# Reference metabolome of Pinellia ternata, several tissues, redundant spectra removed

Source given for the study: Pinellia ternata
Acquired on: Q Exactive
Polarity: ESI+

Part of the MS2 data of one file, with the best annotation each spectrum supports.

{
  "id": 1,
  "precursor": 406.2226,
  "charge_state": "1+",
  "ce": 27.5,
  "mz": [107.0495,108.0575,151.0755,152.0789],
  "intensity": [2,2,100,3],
  "label": ["","","C9H11O2+",""]
}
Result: Tentative composition C22H32NO6+. Estimated probability 0.79.

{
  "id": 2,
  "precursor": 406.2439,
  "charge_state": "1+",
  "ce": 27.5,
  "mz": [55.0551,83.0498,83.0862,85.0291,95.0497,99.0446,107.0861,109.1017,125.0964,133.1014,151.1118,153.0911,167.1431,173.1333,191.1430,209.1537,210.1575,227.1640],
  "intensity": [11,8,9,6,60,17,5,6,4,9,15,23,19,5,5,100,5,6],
  "label": ["C4H7+","C5H7O+","C6H11+","C4H5O2+","C6H7O+","C5H7O2+","C8H11+","C8H13+","C8H13O+","C10H13+","C10H15O+","C9H13O2+","C11H19O+","C13H17+","C13H19O+","C13H21O2+","","C13H23O3+"]
}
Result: Likely formula C19H32O8 ([M+NH4]+, ion C19H36NO8+). Estimated probability 0.96.

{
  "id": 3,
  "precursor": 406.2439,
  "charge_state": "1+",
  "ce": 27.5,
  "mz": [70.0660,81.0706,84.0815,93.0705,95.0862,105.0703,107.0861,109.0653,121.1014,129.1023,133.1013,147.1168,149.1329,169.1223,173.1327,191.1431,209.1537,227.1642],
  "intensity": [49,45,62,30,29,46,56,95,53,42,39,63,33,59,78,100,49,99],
  "label": ["","C6H9+","","C7H9+","C7H11+","C8H9+","C8H11+","C7H9O+","C9H13+","","C10H13+","C11H15+","C11H17+","C10H17O2+","C13H17+","C13H19O+","C13H21O2+","C13H23O3+"]
}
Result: The ion is C19H36NO8+. Estimated probability 0.99.

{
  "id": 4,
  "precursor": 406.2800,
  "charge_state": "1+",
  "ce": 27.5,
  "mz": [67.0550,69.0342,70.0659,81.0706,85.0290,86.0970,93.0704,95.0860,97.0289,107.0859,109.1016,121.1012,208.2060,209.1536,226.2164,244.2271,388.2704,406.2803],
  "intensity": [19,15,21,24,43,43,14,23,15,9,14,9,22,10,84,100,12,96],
  "label": ["C5H7+","C4H5O+","C4H8N+","C6H9+","C4H5O2+","C5H12N+","C7H9+","C7H11+","C5H5O2+","C8H11+","C8H13+","C9H13+","C14H26N+","C13H21O2+","C14H28NO+","C14H30NO2+","C20H38NO6+","C20H40NO7+ precursor"]
}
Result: Likely formula C20H39NO7 ([M+H]+, ion C20H40NO7+). Estimated probability 0.73.

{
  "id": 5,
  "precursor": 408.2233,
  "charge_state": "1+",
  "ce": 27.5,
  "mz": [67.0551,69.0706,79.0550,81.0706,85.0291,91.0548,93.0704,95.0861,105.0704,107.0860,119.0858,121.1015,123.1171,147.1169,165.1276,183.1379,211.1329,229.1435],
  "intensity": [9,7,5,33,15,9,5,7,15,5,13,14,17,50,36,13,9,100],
  "label": ["C5H7+","C5H9+","C6H7+","C6H9+","C4H5O2+","C7H7+","C7H9+","C7H11+","C8H9+","C8H11+","C9H11+","C9H13+","C9H15+","C11H15+","C11H17O+","C11H19O2+","C12H19O3+","C12H21O4+"]
}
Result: Likely formula C18H30O9 ([M+NH4]+, ion C18H34NO9+). Estimated probability 0.99.
